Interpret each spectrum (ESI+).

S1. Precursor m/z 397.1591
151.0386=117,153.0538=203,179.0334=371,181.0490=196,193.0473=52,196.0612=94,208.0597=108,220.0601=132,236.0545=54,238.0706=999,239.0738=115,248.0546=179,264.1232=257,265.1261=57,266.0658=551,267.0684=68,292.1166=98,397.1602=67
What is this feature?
Fragment formulas: 266.0658 C12H12NO6+, 248.0546 C12H10NO5+, 238.0706 C11H12NO5+, 181.0490 C9H9O4+, 179.0334 C9H7O4+, 153.0538 C8H9O3+. Ion C18H25N2O8+, likely [M+H]+ of C18H24N2O8; structure open. It comes off at 2.5 min.

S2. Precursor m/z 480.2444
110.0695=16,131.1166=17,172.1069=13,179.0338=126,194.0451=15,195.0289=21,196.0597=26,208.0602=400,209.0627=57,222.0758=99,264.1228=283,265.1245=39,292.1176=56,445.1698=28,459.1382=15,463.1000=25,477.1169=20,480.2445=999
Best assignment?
Unknown. It comes off at 2.6 min.

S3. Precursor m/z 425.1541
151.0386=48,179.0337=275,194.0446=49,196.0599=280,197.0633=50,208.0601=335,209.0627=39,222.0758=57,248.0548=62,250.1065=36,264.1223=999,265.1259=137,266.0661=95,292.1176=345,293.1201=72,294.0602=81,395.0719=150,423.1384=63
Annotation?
Fragments: 292.1176 C15H18NO5+, 264.1223 C14H18NO4+. Ion C19H25N2O9+, likely [M+H]+ of C19H24N2O9; structure open. It comes off at 2.6 min.

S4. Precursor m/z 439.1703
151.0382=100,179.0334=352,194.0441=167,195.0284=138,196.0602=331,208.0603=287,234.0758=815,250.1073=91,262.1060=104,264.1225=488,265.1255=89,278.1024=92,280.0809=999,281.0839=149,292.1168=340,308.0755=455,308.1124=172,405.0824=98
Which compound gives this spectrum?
Ion C20H27N2O9+, likely [M+H]+ of C20H26N2O9; structure open. It comes off at 2.7 min.

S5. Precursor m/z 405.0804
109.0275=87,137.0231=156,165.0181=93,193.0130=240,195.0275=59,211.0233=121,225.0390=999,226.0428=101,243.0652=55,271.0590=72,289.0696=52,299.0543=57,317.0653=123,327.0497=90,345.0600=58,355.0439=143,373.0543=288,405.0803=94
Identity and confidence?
Assigned ions: 373.0543 C18H13O9+, 225.0390 C10H9O6+. Ion C19H17O10+, likely [M+H]+ of C19H16O10; structure open. It comes off at 2.7 min.

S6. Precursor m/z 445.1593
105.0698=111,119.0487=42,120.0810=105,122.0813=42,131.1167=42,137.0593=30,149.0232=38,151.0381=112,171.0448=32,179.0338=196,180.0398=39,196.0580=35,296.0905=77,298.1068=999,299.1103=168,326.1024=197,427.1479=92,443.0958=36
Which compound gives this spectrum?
Fragments: 298.1068 C17H16NO4+, 179.0338 C9H7O4+, 151.0381 C8H7O3+, 105.0698 C8H9+. Ion C22H25N2O8+, likely [M+H]+ of C22H24N2O8; structure open. It comes off at 2.8 min.

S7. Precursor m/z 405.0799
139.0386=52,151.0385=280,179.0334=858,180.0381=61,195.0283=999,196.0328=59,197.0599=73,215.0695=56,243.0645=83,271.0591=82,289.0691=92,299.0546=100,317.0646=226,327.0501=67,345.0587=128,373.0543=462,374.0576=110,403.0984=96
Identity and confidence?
Peaks explained: 373.0543 C18H13O9+, 195.0283 C9H7O5+, 179.0334 C9H7O4+. Ion C19H17O10+, likely [M+H]+ of C19H16O10; structure open. It comes off at 3.4 min.

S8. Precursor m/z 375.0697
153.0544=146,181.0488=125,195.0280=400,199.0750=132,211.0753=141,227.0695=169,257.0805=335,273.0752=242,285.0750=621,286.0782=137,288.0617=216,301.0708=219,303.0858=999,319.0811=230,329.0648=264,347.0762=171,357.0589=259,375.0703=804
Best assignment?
Peaks explained: 303.0858 C16H15O6+, 285.0750 C16H13O5+, 257.0805 C15H13O4+, 195.0280 C9H7O5+. Ion formula C18H15O9+; adduct and structure open. It comes off at 3.5 min.

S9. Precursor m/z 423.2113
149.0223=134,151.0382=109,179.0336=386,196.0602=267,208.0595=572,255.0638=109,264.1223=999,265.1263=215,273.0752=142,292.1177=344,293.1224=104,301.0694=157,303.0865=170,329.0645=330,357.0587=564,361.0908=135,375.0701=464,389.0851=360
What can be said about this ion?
Main product ions: 264.1223 C14H18NO4+, 208.0595 C10H10NO4+. Ion C21H31N2O7+, likely [M+H]+ of C21H30N2O7; structure open. It comes off at 3.5 min.

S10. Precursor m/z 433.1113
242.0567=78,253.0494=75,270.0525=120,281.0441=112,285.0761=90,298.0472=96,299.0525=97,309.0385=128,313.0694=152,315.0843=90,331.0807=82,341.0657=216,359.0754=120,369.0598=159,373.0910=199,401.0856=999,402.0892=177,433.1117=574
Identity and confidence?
Assigned ions: 401.0856 C20H17O9+, 373.0910 C19H17O8+, 369.0598 C19H13O8+. Ion formula C21H21O10+; adduct and structure open. It comes off at 3.7 min.

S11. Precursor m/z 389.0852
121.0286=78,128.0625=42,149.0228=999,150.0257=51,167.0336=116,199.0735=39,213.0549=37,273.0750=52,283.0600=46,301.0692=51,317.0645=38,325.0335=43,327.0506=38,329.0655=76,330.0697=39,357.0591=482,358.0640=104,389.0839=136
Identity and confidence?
Main product ions: 357.0591 C18H13O8+, 167.0336 C8H7O4+, 149.0228 C8H5O3+, 121.0286 C7H5O2+. Ion C19H17O9+, likely [M+H]+ of C19H16O9; structure open. It comes off at 3.8 min.

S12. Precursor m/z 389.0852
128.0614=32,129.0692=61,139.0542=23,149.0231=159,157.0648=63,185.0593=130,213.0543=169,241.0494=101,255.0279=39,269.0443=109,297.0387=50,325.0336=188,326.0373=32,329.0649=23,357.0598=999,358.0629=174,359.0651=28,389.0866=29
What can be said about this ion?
Peaks explained: 357.0598 C18H13O8+, 325.0336 C17H9O7+, 213.0543 C13H9O3+. Ion C19H17O9+, likely [M+H]+ of C19H16O9; structure open. It comes off at 4.6 min.

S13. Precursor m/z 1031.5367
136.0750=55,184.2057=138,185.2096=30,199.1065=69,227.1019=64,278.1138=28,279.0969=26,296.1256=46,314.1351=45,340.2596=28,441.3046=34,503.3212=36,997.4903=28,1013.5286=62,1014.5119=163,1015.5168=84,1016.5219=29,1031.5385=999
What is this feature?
Fragment formulas: 1014.5119 C48H72N9O15+, 199.1065 C9H15N2O3+, 184.2057 C12H26N+. Ion C48H75N10O15+, likely [M+H]+ of C48H74N10O15; structure open. It comes off at 4.8 min.

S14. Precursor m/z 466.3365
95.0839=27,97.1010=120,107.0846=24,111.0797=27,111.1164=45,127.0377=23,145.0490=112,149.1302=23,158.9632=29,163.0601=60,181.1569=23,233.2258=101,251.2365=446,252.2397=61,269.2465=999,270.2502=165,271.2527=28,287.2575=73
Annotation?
Assigned ions: 269.2465 C17H33O2+, 251.2365 C17H31O+. Ion C23H48NO8+, likely [M+NH4]+ of C23H44O8; structure open. It comes off at 5.6 min.

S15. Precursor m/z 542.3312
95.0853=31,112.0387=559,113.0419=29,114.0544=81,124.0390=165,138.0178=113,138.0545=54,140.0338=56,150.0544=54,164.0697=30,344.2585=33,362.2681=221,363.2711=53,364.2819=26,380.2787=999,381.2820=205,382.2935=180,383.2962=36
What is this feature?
Fragments: 382.2935 C22H40NO4+, 380.2787 C22H38NO4+, 362.2681 C22H36NO3+, 112.0387 C5H6NO2+. Ion C28H48NO9+, likely [M+H]+ of C28H47NO9; structure open. It comes off at 5.7 min.

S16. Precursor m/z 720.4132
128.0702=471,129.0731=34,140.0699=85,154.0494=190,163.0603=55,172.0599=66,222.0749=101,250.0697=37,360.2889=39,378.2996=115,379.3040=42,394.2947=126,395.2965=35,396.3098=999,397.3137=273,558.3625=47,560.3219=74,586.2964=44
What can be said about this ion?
Assigned ions: 396.3098 C23H42NO4+, 128.0702 C6H10NO2+. Ion C35H62NO14+, likely [M+H]+ of C35H61NO14; structure open. It comes off at 6.0 min.

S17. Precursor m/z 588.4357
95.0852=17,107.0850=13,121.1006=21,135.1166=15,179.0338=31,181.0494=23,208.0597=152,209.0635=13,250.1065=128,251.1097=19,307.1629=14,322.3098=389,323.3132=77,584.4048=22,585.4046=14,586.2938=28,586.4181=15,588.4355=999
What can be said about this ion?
Not annotated. It comes off at 6.0 min.

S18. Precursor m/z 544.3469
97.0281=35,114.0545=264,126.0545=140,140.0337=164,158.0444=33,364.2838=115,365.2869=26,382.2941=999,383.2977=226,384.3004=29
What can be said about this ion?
Assigned ions: 382.2941 C22H40NO4+, 140.0337 C6H6NO3+, 114.0545 C5H8NO2+. Ion C28H50NO9+, likely [M+H]+ of C28H49NO9; structure open. Likely class: Fatty Acyls. It comes off at 6.2 min.

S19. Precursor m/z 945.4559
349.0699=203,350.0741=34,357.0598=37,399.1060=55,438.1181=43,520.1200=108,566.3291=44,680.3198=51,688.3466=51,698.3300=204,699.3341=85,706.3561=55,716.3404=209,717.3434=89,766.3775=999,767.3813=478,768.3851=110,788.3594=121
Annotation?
No annotation. It comes off at 6.4 min.

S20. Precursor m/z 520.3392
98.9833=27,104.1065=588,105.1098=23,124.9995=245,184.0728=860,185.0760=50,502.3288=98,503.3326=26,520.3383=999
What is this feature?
Peaks explained: 184.0728 C5H15NO4P+, 124.9995 C2H6O4P+, 104.1065 C5H14NO+. LPC 18:2, C26H50NO7P, [M+H]+; lysophosphatidylcholine by its class-specific fragments. It comes off at 6.5 min.

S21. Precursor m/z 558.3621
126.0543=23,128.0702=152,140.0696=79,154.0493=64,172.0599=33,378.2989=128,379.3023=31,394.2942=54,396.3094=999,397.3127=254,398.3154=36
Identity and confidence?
Main product ions: 396.3094 C23H42NO4+, 378.2989 C23H40NO3+, 140.0696 C7H10NO2+, 128.0702 C6H10NO2+. Ion C29H52NO9+, likely [M+H]+ of C29H51NO9; structure open. Likely class: Fatty Acyls. It comes off at 6.6 min.
Candidates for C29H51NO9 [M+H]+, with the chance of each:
  Epicoccamide, CC(CCCCCCCCCCCCCCOC1OC(CO)C(O)C(O)C1O)C(O)=C1C(=O)C(C)N(C)C1=O: 30%
  other: 70%

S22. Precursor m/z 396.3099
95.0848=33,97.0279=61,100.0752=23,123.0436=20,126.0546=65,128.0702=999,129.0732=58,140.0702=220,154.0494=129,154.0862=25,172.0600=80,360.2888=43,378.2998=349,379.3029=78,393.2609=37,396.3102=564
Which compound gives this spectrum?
Fragments: 378.2998 C23H40NO3+, 154.0494 C7H8NO3+, 140.0702 C7H10NO2+, 128.0702 C6H10NO2+. Ion formula C23H42NO4+; adduct and structure open. It comes off at 6.7 min.

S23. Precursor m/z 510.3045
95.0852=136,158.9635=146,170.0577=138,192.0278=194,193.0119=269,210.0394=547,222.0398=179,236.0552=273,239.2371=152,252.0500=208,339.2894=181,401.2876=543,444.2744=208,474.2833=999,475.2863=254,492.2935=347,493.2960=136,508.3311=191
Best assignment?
Fragments: 492.2935 C27H42NO7+, 474.2833 C27H40NO6+, 401.2876 C22H41O6+, 210.0394 C9H8NO5+. Best ion formula, uncertain: C27H44NO8+. It comes off at 7.2 min.

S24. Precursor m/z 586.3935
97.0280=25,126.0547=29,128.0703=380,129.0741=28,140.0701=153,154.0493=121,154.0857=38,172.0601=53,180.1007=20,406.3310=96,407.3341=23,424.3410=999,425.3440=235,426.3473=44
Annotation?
Ion C31H56NO9+, likely [M+H]+ of C31H55NO9; structure open. Likely class: Fatty Acyls. It comes off at 7.5 min.
Candidates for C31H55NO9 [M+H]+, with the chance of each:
  epicoccamide D, CC(CCCCCCCCCCCCCCCCOC1OC(CO)C(O)C(O)C1O)C(O)=C1C(=O)C(C)N(C)C1=O: 41%
  other: 59%

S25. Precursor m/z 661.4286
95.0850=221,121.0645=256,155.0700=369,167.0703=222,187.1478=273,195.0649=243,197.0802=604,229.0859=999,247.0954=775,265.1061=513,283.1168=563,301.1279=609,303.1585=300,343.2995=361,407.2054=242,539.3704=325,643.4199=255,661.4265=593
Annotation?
Ion C38H61O9+, likely [M+H]+ of C38H60O9; structure open. It comes off at 7.6 min.

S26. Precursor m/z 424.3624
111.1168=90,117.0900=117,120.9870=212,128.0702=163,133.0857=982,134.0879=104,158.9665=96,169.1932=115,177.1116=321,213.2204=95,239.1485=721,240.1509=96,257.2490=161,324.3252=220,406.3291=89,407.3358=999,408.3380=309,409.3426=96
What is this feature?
Fragments: 407.3358 C22H47O6+, 324.3252 C21H42NO+, 239.1485 C10H23O6+. Ion formula C22H50NO6+; adduct and structure open. It comes off at 7.7 min.

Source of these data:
Source given for the study: culture-fungus
Acquired on: maXis
Preparation in this study: Rice solid-medium fermentation, methanol extraction, vacuum liquid chromatography with hexane-dichloromethane-methanol gradient; LC-MS on maXis QTOF.
Study design: A deep-sea marine fungus from Antarctic trench sediment was grown on rice medium and extracted with methanol. The extract was separated by vacuum liquid chromatography into fractions, which were analysed by LC-MS.
Medium: rice
Method: maXis QTOF LC-MS
Material: fungal culture extract on rice medium
Title: Deep Sea Marine Fungus VLC Fractions
